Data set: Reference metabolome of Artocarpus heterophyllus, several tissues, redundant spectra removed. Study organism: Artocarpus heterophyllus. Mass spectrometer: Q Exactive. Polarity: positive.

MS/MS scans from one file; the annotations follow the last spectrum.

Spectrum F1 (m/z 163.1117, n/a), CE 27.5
strong (>30%): 55.0187 [C3H3O+] 67.0551 [C5H7+] 79.0549 [C6H7+] 81.0706 [C6H9+] 91.0548 [C7H7+] 93.0704 [C7H9+] 95.0497 [C6H7O+] 105.0703 [C8H9+] 107.0495 [C7H7O+] 107.0859 [C8H11+] 117.0702 [C9H9+] 133.0285 135.0442 145.1012 [C11H13+] 163.1117 [precursor]
medium (5-30%): 53.0395 [C4H5+] 55.0550 [C4H7+] 57.0343 [C3H5O+] 69.0341 [C4H5O+] 69.0707 [C5H9+] 81.0341 [C5H5O+] 83.0496 [C5H7O+] 89.0390 [C7H5+] 92.0263 [C6H4O+•] 95.0860 [C7H11+] 103.0546 [C8H7+] 105.0339 [C7H5O+] 105.0451 115.0544 [C9H7+] 117.0335 119.0857 [C9H11+] 121.0649 [C8H9O+] 121.1014 [C9H13+] 130.0778 [C10H10+•] 135.0806 [C9H11O+] 135.1169 [C10H15+]
Spectrum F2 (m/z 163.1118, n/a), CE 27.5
strong (>30%): 163.1117 [precursor]
medium (5-30%): 79.0549 [C6H7+] 93.0704 [C7H9+] 103.0547 [C8H7+] 107.0496 [C7H7O+] 107.0859 [C8H11+] 117.0702 [C9H9+] 131.0493 135.0442 145.1012 [C11H13+] 148.0883 [C10H12O+•]
weak (<5%): 53.0395 [C4H5+] 55.0551 [C4H7+] 67.0551 [C5H7+] 69.0344 [C4H5O+] 69.0707 [C5H9+] 81.0706 [C6H9+] 89.0391 [C7H5+] 91.0548 [C7H7+] 95.0497 [C6H7O+] 105.0340 [C7H5O+] 105.0450 105.0702 [C8H9+] 115.0549 [C9H7+] 117.0338 119.0857 [C9H11+] 121.0651 [C8H9O+] 121.1014 [C9H13+] 130.0654 130.0779 133.0285 133.0648 [C9H9O+] 135.0805 [C9H11O+] 135.1169 [C10H15+] 145.0286 147.0806 [C10H11O+]
Spectrum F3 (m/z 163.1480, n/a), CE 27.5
strong (>30%): 67.0551 [C5H7+] 79.0549 [C6H7+] 81.0706 [C6H9+] 93.0704 [C7H9+] 95.0497 95.0861 [C7H11+] 107.0859 [C8H11+] 121.1014 [C9H13+] 133.0285 135.0441 163.1482 [precursor]
medium (5-30%): 53.0395 [C4H5+] 55.0551 [C4H7+] 69.0707 [C5H9+] 83.0862 [C6H11+] 89.0391 91.0548 [C7H7+] 92.0261 105.0338 105.0451 105.0701 [C8H9+] 107.0496 117.0338 135.1168 [C10H15+]
weak (<5%): 57.0708 77.0394 80.0583 109.1015 [C8H13+] 117.0701 119.0859 [C9H11+] 122.1048 130.0650 132.0808 138.0312 145.0285 145.1013
Spectrum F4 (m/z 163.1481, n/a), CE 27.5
strong (>30%): 67.0550 [C5H7+] 79.0549 [C6H7+] 81.0706 [C6H9+] 93.0704 [C7H9+] 95.0497 95.0861 [C7H11+] 107.0860 [C8H11+] 121.1014 [C9H13+] 133.0285 135.0442 163.1482 [precursor]
medium (5-30%): 53.0394 [C4H5+] 55.0551 [C4H7+] 61.0293 69.0707 [C5H9+] 77.0393 [C6H5+] 83.0861 [C6H11+] 89.0392 91.0548 [C7H7+] 92.0263 100.0247 105.0340 105.0450 105.0702 [C8H9+] 107.0495 117.0338 118.0354 132.0811 135.1165 [C10H15+]
weak (<5%): 81.0340 85.0291 117.0701 119.0858 [C9H11+] 130.0651 135.0804 145.0284
Spectrum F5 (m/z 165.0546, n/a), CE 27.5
strong (>30%): 67.0187 [C4H3O+] 107.0496 [C7H7O+]
medium (5-30%): 66.0472 79.0549 [C6H7+] 81.0706 [C6H9+] 91.0548 [C7H7+] 94.0419 [C6H6O+•] 109.0651 [C7H9O+] 119.0192 122.0365 [C7H6O2+•] 135.0442 [C8H7O2+] 137.0299 137.0598 [C8H9O2+] 142.0351 150.0310 165.0549 [precursor]
weak (<5%): 53.0394 65.0394 67.0551 69.0343 95.0497 109.0289 119.0497 147.0439 160.0457
Spectrum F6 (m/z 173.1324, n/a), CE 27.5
strong (>30%): 131.0855 [C10H11+] 143.0855 [C11H11+] 145.1010 [C11H13+] 158.1089 [C12H14+•] 173.1324 [precursor]
medium (5-30%): 55.0551 [C4H7+] 59.0500 83.0497 91.0546 [C7H7+] 101.0601 103.0328 105.0702 [C8H9+] 111.0444 117.0702 [C9H9+] 119.0857 [C9H11+] 129.0549 129.0698 [C10H9+] 144.0934 [C11H12+•] 155.0704
weak (<5%): 67.0550 72.9378 76.0222 90.9038 90.9481 113.0600 115.0545 [C9H7+] 116.0626 127.0755 128.0622 130.0781 133.1014 142.0777 145.0646 149.9406 158.0733 159.1156
Spectrum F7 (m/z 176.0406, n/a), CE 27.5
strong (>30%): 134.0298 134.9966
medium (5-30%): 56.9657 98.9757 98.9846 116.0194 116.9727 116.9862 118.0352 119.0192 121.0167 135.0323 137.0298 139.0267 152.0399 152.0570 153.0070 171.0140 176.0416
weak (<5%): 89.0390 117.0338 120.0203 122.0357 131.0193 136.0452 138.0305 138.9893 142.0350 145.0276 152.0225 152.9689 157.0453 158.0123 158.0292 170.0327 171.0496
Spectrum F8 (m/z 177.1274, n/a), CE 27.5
strong (>30%): 67.0551 [C5H7+] 79.0549 [C6H7+] 81.0705 [C6H9+] 91.0548 [C7H7+] 93.0704 [C7H9+] 98.9846 105.0703 [C8H9+] 107.0859 [C8H11+] 117.0702 [C9H9+] 121.1014 [C9H13+] 131.0856 [C10H11+] 133.1013 [C10H13+] 145.0284 159.1169 [C12H15+] 177.1274 [precursor]
medium (5-30%): 55.0187 [C3H3O+] 55.0551 [C4H7+] 69.0706 [C5H9+] 83.0497 [C5H7O+] 83.0861 [C6H11+] 89.0391 [C7H5+] 95.0497 [C6H7O+] 95.0860 [C7H11+] 97.0654 [C6H9O+] 107.0493 [C7H7O+] 109.0651 [C7H9O+] 111.0806 [C7H11O+] 117.0339 119.0856 [C9H11+] 121.0651 [C8H9O+] 135.0806 [C9H11O+] 135.1169 [C10H15+] 149.0227 149.0597 149.0963 [C10H13O+] 149.1325 [C11H17+]
Spectrum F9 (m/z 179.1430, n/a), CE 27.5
strong (>30%): 67.0551 [C5H7+] 81.0706 [C6H9+] 95.0861 [C7H11+] 109.1015 [C8H13+] 179.1431 [precursor]
medium (5-30%): 55.0186 [C3H3O+] 55.0551 [C4H7+] 57.0344 [C3H5O+] 57.0708 [C4H9+] 69.0342 [C4H5O+] 69.0707 [C5H9+] 69.9524 71.0499 [C4H7O+] 79.0549 [C6H7+] 81.0341 [C5H5O+] 91.0549 [C7H7+] 93.0705 [C7H9+] 95.0497 [C6H7O+] 105.0702 [C8H9+] 107.0859 [C8H11+] 109.0651 [C7H9O+] 119.0859 [C9H11+] 121.1016 [C9H13+] 123.0444 123.0807 [C8H11O+] 133.0284 133.1012 [C10H13+] 135.1172 [C10H15+] 137.0962 [C9H13O+] 151.1479 [C11H19+] 161.1324 [C12H17+]
weak (<5%): 83.0497 [C5H7O+] 83.0860 97.0651 123.1172 137.1324
Spectrum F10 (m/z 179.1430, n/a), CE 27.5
strong (>30%): 67.0550 [C5H7+] 79.0549 [C6H7+] 81.0705 [C6H9+] 91.0548 [C7H7+] 93.0704 [C7H9+] 95.0860 [C7H11+] 105.0703 [C8H9+] 119.0858 [C9H11+] 133.1012 [C10H13+] 161.1325 [C12H17+] 179.1430 [precursor]
medium (5-30%): 55.0187 [C3H3O+] 55.0551 [C4H7+] 57.0343 [C3H5O+] 69.0707 [C5H9+] 83.0498 [C5H7O+] 85.0654 [C5H9O+] 95.0498 [C6H7O+] 97.0653 [C6H9O+] 99.0809 [C6H11O+] 107.0859 [C8H11+] 109.0650 [C7H9O+] 109.1016 [C8H13+] 111.0810 [C7H11O+] 119.0496 121.1014 [C9H13+] 123.0442 123.0806 [C8H11O+] 133.0282 135.1169 [C10H15+] 137.0961 [C9H13O+] 147.0441
weak (<5%): 69.0343 71.0500 [C4H7O+] 83.0861 94.0656
Spectrum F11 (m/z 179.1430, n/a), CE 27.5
strong (>30%): 67.0551 [C5H7+] 81.0706 [C6H9+] 93.0704 [C7H9+] 95.0860 [C7H11+] 109.1016 [C8H13+] 179.1431 [precursor]
medium (5-30%): 55.0551 [C4H7+] 57.0708 [C4H9+] 69.0343 [C4H5O+] 69.0706 [C5H9+] 71.0499 [C4H7O+] 79.0549 [C6H7+] 83.0861 [C6H11+] 91.0548 [C7H7+] 95.0497 [C6H7O+] 97.0654 [C6H9O+] 105.0704 [C8H9+] 107.0858 [C8H11+] 109.0652 [C7H9O+] 119.0857 [C9H11+] 121.1013 [C9H13+] 123.0444 123.0807 [C8H11O+] 133.0287 133.1014 [C10H13+] 135.1169 [C10H15+] 137.0961 [C9H13O+] 161.1326 [C12H17+]
weak (<5%): 55.0186 [C3H3O+] 57.0342 [C3H5O+] 81.0340 83.0496 [C5H7O+] 119.0492 121.0648 147.0440 151.1481 [C11H19+]
Spectrum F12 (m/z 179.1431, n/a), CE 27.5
strong (>30%): 67.0551 [C5H7+] 79.0549 [C6H7+] 81.0706 [C6H9+] 91.0548 [C7H7+] 93.0704 [C7H9+] 95.0861 [C7H11+] 105.0704 [C8H9+] 119.0858 [C9H11+] 161.1326 [C12H17+] 179.1432 [precursor]
medium (5-30%): 55.0551 [C4H7+] 57.0344 [C3H5O+] 69.0707 [C5H9+] 83.0498 [C5H7O+] 83.0863 [C6H11+] 85.0655 [C5H9O+] 95.0499 [C6H7O+] 97.0653 [C6H9O+] 99.0808 [C6H11O+] 107.0860 [C8H11+] 109.0652 [C7H9O+] 109.1015 [C8H13+] 111.0808 [C7H11O+] 121.1015 [C9H13+] 123.0443 123.0809 [C8H11O+] 133.0283 133.1013 [C10H13+] 135.1170 [C10H15+] 147.0441 151.0756
weak (<5%): 55.0187 [C3H3O+] 56.9657 69.0342 119.0493 137.0960 [C9H13O+]
Spectrum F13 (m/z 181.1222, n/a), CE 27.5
strong (>30%): 83.0498 [C5H7O+] 125.0599 [C7H9O2+] 163.1117 [C11H15O+]
medium (5-30%): 57.0707 [C4H9+] 69.9618 79.0550 [C6H7+] 81.0340 [C5H5O+] 81.0705 [C6H9+] 93.0703 [C7H9+] 95.0496 [C6H7O+] 97.0653 [C6H9O+] 98.9756 105.0703 [C8H9+] 107.0860 [C8H11+] 116.9862 121.1014 [C9H13+] 134.9966 135.0441 135.1170 [C10H15+] 145.1013 [C11H13+] 153.0071 158.0125 163.0391 181.1222 [precursor]
weak (<5%): 55.0550 56.9656 67.0549 69.0342 69.0706 89.0391 91.0547 [C7H7+] 107.0494 119.0856 [C9H11+] 130.0776 145.0286 164.1149
Spectrum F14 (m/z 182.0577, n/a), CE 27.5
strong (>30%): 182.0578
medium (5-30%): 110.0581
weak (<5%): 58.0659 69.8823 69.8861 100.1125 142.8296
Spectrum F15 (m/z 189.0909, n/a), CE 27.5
strong (>30%): 91.0548 [C7H7+] 147.0441 [C9H7O2+] 147.0804 [C10H11O+] 171.0805 [C12H11O+] 189.0910 [precursor]
medium (5-30%): 55.0187 [C3H3O+] 79.0549 [C6H7+] 105.0703 [C8H9+] 119.0494 [C8H7O+] 119.0858 [C9H11+] 128.0622 [C10H8+•] 133.1012 [C10H13+] 135.0441 [C8H7O2+] 143.0856 [C11H11+] 161.0961 [C11H13O+] 174.0677
weak (<5%): 81.0341 81.0703 93.0706 95.0498 103.0546 [C8H7+] 107.0494 [C7H7O+] 109.0286 115.0545 117.0703 [C9H9+] 131.0493 131.0858 132.0571 145.0650 [C10H9O+] 146.0724 148.0834
Spectrum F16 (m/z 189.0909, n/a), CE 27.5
strong (>30%): 91.0548 [C7H7+] 105.0703 [C8H9+] 119.0858 [C9H11+] 147.0441 [C9H7O2+] 147.0805 [C10H11O+] 189.0911 [precursor]
medium (5-30%): 56.9656 79.0549 [C6H7+] 81.0704 [C6H9+] 93.0705 [C7H9+] 95.0497 [C6H7O+] 103.0547 [C8H7+] 107.0498 [C7H7O+] 115.0541 [C9H7+] 117.0703 [C9H9+] 119.0494 [C8H7O+] 128.0622 [C10H8+•] 131.0854 [C10H11+] 133.0649 [C9H9O+] 133.1014 [C10H13+] 135.0441 [C8H7O2+] 143.0856 [C11H11+] 145.0650 [C10H9O+] 145.1016 [C11H13+] 146.0728 147.1169 156.0936 159.0806 [C11H11O+] 161.0964 [C11H13O+] 161.1327 171.0806 [C12H11O+] 171.1170 174.0685 [C11H10O2+•] 174.1043
weak (<5%): 67.0550 [C5H7+] 107.0859 [C8H11+]
Spectrum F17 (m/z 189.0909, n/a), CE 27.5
strong (>30%): 91.0547 [C7H7+] 147.0441 [C9H7O2+] 147.0804 [C10H11O+] 189.0910 [precursor]
medium (5-30%): 79.0548 [C6H7+] 105.0702 [C8H9+] 107.0494 [C7H7O+] 119.0496 [C8H7O+] 119.0856 [C9H11+] 128.0623 [C10H8+•] 133.1013 [C10H13+] 135.0440 [C8H7O2+] 143.0856 [C11H11+] 147.1163 161.0961 [C11H13O+] 171.0804 [C12H11O+] 174.0670
weak (<5%): 55.0185 [C3H3O+] 67.0549 81.0704 93.0705 95.0861 107.0857 115.0545 117.0700 [C9H9+] 121.0649 129.0699 131.0490 131.0854 132.0571 133.0645 [C9H9O+] 145.0651 [C10H9O+] 145.1011 146.0724 156.0927 171.1169
Spectrum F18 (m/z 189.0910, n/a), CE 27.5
strong (>30%): 91.0548 [C7H7+] 147.0441 [C9H7O2+] 147.0805 [C10H11O+] 189.0910 [precursor]
medium (5-30%): 79.0549 [C6H7+] 105.0702 [C8H9+] 119.0494 [C8H7O+] 119.0858 [C9H11+] 128.0622 [C10H8+•] 133.1012 [C10H13+] 135.0441 [C8H7O2+] 143.0856 [C11H11+] 146.0726 161.0962 [C11H13O+] 171.0806 [C12H11O+] 174.0677
weak (<5%): 55.0187 [C3H3O+] 69.0342 93.0704 103.0546 107.0494 109.0287 117.0699 [C9H9+] 131.0490 132.0571 145.0649

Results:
F1 (163.1117): Ion formula C11H15O+; adduct and structure open.
F2 (163.1118): Ion formula C11H15O+; adduct and structure open.
F3 (163.1480): Ion formula C12H19+; adduct and structure open.
F4 (163.1481): Ion formula C12H19+; adduct and structure open.
F5 (165.0546): Ion formula C9H9O3+; adduct and structure open.
F6 (173.1324): Ion formula C13H17+; adduct and structure open.
F7 (176.0406): No annotation.
F8 (177.1274): Ion formula C12H17O+; adduct and structure open.
F9 (179.1430): Ion formula C12H19O+; adduct and structure open.
F10 (179.1430): Ion formula C12H19O+; adduct and structure open.
Chance of each structure for C12H18O [M+H]+: 2-(cyclohexen-1-yl)cyclohexan-1-one, O=C1CCCCC1C1=CCCCC1, p=0.11 | other, p=0.89
F11 (179.1430): Ion formula C12H19O+; adduct and structure open.
F12 (179.1431): Ion formula C12H19O+; adduct and structure open.
Chance of each structure for C12H18O [M+H]+: 2-(cyclohexen-1-yl)cyclohexan-1-one, O=C1CCCCC1C1=CCCCC1, p=0.11 | other, p=0.89
F13 (181.1222): Ion C11H17O2+, likely [M+H]+ of C11H16O2; structure open.
F14 (182.0577): No confident match or formula.
F15 (189.0909): Ion formula C12H13O2+; adduct and structure open.
F16 (189.0909): Ion formula C12H13O2+; adduct and structure open.
F17 (189.0909): Ion formula C12H13O2+; adduct and structure open.
F18 (189.0910): Ion formula C12H13O2+; adduct and structure open.
